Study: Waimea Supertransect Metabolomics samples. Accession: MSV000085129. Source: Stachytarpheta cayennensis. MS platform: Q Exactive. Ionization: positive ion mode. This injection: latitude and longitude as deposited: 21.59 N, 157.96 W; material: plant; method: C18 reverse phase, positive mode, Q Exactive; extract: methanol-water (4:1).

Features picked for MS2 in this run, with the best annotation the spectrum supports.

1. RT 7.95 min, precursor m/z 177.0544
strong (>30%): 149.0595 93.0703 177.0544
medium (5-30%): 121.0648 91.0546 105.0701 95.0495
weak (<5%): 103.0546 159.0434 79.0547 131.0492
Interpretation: The ion is C10H9O3+. Likely class: Benzofurans.
Peak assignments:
  m/z 91.0546 C7H7+ loss of C3H2O3
  m/z 93.0703 C7H9+ loss of C3O3
  m/z 95.0495 C6H7O+ loss of C4H2O2
  m/z 105.0701 C8H9+ loss of C2O3
  m/z 121.0648 C8H9O+ loss of C2O2
  m/z 149.0595 C9H9O2+ loss of CO
  m/z 177.0544 C10H9O3+ (precursor)

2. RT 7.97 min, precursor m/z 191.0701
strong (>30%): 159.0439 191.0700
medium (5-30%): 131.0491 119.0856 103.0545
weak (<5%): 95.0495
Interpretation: Level 3: related to the [M+H-H2O]+ ion of Sinapyl alcohol, COc1cc(C=CCO)cc(OC)c1O, with -H2 (-2.0157 Da). Ion formula C11H11O3+. The scaffold is a hypothesis.
Peak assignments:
  m/z 95.0495 C6H7O+ loss of C5H4O2
  m/z 103.0545 C8H7+ loss of C3H4O3
  m/z 119.0856 C9H11+ loss of C2O3
  m/z 131.0491 C9H7O+ loss of C2H4O2
  m/z 159.0439 C10H7O2+ loss of CH4O
  m/z 191.0700 C11H11O3+ (precursor)

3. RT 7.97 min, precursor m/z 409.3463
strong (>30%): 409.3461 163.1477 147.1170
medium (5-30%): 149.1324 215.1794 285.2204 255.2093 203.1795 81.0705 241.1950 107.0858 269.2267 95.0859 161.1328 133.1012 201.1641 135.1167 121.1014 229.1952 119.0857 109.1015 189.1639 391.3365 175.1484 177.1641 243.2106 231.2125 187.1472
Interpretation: The ion is C29H45O+.
Peak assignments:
  m/z 81.0705 C6H9+
  m/z 95.0859 C7H11+
  m/z 107.0858 C8H11+
  m/z 109.1015 C8H13+
  m/z 119.0857 C9H11+
  m/z 121.1014 C9H13+
  m/z 133.1012 C10H13+
  m/z 135.1167 C10H15+
  m/z 147.1170 C11H15+
  m/z 149.1324 C11H17+
  m/z 161.1328 C12H17+
  m/z 163.1477 C12H19+
  m/z 175.1484 C13H19+
  m/z 177.1641 C13H21+
  m/z 189.1639 C14H21+
  m/z 201.1641 C15H21+
  m/z 203.1795 C15H23+
  m/z 215.1794 C16H23+
  m/z 229.1952 C17H25+
  m/z 241.1950 C18H25+
  m/z 243.2106 C18H27+
  m/z 269.2267 C20H29+
  m/z 391.3365 C29H43+ loss of H2O
  m/z 409.3461 C29H45O+ (precursor)

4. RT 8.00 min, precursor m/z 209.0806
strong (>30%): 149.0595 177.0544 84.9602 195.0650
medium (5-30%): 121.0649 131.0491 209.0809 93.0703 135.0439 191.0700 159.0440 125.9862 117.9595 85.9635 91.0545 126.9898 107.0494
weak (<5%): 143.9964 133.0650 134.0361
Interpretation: The ion is C11H13O4+.
Peak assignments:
  m/z 91.0545 C7H7+
  m/z 93.0703 C7H9+
  m/z 107.0494 C7H7O+
  m/z 121.0649 C8H9O+ loss of C3H4O3
  m/z 131.0491 C9H7O+ loss of C2H6O3
  m/z 133.0650 C9H9O+ loss of C2H4O3
  m/z 135.0439 C8H7O2+ loss of C3H6O2
  m/z 149.0595 C9H9O2+ loss of C2H4O2
  m/z 159.0440 C10H7O2+ loss of CH6O2
  m/z 177.0544 C10H9O3+ loss of CH4O
  m/z 191.0700 C11H11O3+ loss of H2O
  m/z 195.0650 C10H11O4+ loss of CH2
  m/z 209.0809 C11H13O4+ (precursor)

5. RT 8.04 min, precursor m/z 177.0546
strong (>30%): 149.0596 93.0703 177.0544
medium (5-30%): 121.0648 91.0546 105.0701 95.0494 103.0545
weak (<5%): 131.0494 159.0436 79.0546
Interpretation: The ion is C10H9O3+. Likely class: Benzofurans.
Peak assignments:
  m/z 91.0546 C7H7+ loss of C3H2O3
  m/z 93.0703 C7H9+ loss of C3O3
  m/z 95.0494 C6H7O+ loss of C4H2O2
  m/z 103.0545 C8H7+ loss of C2H2O3
  m/z 105.0701 C8H9+ loss of C2O3
  m/z 121.0648 C8H9O+ loss of C2O2
  m/z 131.0494 C9H7O+ loss of CH2O2
  m/z 149.0596 C9H9O2+ loss of CO
  m/z 177.0544 C10H9O3+ (precursor)

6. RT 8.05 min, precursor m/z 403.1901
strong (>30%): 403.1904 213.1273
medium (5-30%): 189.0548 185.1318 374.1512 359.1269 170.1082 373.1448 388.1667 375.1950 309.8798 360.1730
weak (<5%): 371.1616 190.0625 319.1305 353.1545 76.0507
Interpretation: No confident match or formula.

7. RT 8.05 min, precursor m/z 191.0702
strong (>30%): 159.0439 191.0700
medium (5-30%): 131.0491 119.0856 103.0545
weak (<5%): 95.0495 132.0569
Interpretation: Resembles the [M+H-H2O]+ spectrum of Sinapyl alcohol (COc1cc(C=CCO)cc(OC)c1O, m/z 193.0859); the precursor differs by -H2. That gives C11H11O3+. The link is tentative.
Peak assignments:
  m/z 95.0495 C6H7O+ loss of C5H4O2
  m/z 103.0545 C8H7+ loss of C3H4O3
  m/z 119.0856 C9H11+ loss of C2O3
  m/z 131.0491 C9H7O+ loss of C2H4O2
  m/z 159.0439 C10H7O2+ loss of CH4O
  m/z 191.0700 C11H11O3+ (precursor)

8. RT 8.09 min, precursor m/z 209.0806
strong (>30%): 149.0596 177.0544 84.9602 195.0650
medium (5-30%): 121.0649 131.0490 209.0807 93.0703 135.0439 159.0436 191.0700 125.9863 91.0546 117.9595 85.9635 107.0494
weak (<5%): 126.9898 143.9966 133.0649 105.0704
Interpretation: The ion is C11H13O4+.
Peak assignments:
  m/z 91.0546 C7H7+
  m/z 93.0703 C7H9+
  m/z 107.0494 C7H7O+
  m/z 121.0649 C8H9O+ loss of C3H4O3
  m/z 131.0490 C9H7O+ loss of C2H6O3
  m/z 135.0439 C8H7O2+ loss of C3H6O2
  m/z 149.0596 C9H9O2+ loss of C2H4O2
  m/z 159.0436 C10H7O2+ loss of CH6O2
  m/z 177.0544 C10H9O3+ loss of CH4O
  m/z 191.0700 C11H11O3+ loss of H2O
  m/z 195.0650 C10H11O4+ loss of CH2
  m/z 209.0807 C11H13O4+ (precursor)

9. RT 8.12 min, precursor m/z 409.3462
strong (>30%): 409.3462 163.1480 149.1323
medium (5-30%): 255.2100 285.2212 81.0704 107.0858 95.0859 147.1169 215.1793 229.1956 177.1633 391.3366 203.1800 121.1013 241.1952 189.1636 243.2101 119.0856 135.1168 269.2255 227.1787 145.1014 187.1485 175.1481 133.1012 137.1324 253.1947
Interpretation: The ion is C29H45O+.
Peak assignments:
  m/z 81.0704 C6H9+
  m/z 95.0859 C7H11+
  m/z 107.0858 C8H11+
  m/z 119.0856 C9H11+
  m/z 121.1013 C9H13+
  m/z 133.1012 C10H13+
  m/z 135.1168 C10H15+
  m/z 137.1324 C10H17+
  m/z 145.1014 C11H13+
  m/z 147.1169 C11H15+
  m/z 149.1323 C11H17+
  m/z 163.1480 C12H19+
  m/z 175.1481 C13H19+
  m/z 177.1633 C13H21+
  m/z 187.1485 C14H19+
  m/z 189.1636 C14H21+
  m/z 203.1800 C15H23+
  m/z 215.1793 C16H23+
  m/z 227.1787 C17H23+
  m/z 229.1956 C17H25+
  m/z 241.1952 C18H25+
  m/z 243.2101 C18H27+
  m/z 253.1947 C19H25+
  m/z 255.2100 C19H27+
  m/z 285.2212 C20H29O+
  m/z 391.3366 C29H43+ loss of H2O
  m/z 409.3462 C29H45O+ (precursor)

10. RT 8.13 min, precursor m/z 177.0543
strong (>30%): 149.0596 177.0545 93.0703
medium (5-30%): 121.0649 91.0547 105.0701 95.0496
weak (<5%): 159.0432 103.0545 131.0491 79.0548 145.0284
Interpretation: The ion is C10H9O3+. Likely class: Benzofurans.
Peak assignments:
  m/z 91.0547 C7H7+ loss of C3H2O3
  m/z 93.0703 C7H9+ loss of C3O3
  m/z 95.0496 C6H7O+ loss of C4H2O2
  m/z 103.0545 C8H7+ loss of C2H2O3
  m/z 105.0701 C8H9+ loss of C2O3
  m/z 121.0649 C8H9O+ loss of C2O2
  m/z 149.0596 C9H9O2+ loss of CO
  m/z 159.0432 C10H7O2+ loss of H2O
  m/z 177.0545 C10H9O3+ (precursor)

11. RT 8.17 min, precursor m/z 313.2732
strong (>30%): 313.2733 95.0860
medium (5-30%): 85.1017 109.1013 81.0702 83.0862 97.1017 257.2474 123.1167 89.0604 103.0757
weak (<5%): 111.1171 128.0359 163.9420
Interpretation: The ion is C19H37O3+. Likely class: Glycerolipids.
Peak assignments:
  m/z 81.0702 C6H9+
  m/z 83.0862 C6H11+
  m/z 85.1017 C6H13+
  m/z 95.0860 C7H11+
  m/z 97.1017 C7H13+
  m/z 103.0757 C5H11O2+
  m/z 109.1013 C8H13+
  m/z 111.1171 C8H15+
  m/z 123.1167 C9H15+
  m/z 257.2474 C16H33O2+ loss of C3H4O
  m/z 313.2733 C19H37O3+ (precursor)

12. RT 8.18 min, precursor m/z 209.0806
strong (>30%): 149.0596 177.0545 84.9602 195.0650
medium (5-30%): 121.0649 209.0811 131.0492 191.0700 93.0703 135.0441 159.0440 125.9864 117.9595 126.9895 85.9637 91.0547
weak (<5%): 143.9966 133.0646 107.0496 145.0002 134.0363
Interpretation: The ion is C11H13O4+.
Peak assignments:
  m/z 91.0547 C7H7+
  m/z 93.0703 C7H9+
  m/z 107.0496 C7H7O+
  m/z 121.0649 C8H9O+ loss of C3H4O3
  m/z 131.0492 C9H7O+ loss of C2H6O3
  m/z 133.0646 C9H9O+ loss of C2H4O3
  m/z 135.0441 C8H7O2+ loss of C3H6O2
  m/z 149.0596 C9H9O2+ loss of C2H4O2
  m/z 159.0440 C10H7O2+ loss of CH6O2
  m/z 177.0545 C10H9O3+ loss of CH4O
  m/z 191.0700 C11H11O3+ loss of H2O
  m/z 195.0650 C10H11O4+ loss of CH2
  m/z 209.0811 C11H13O4+ (precursor)
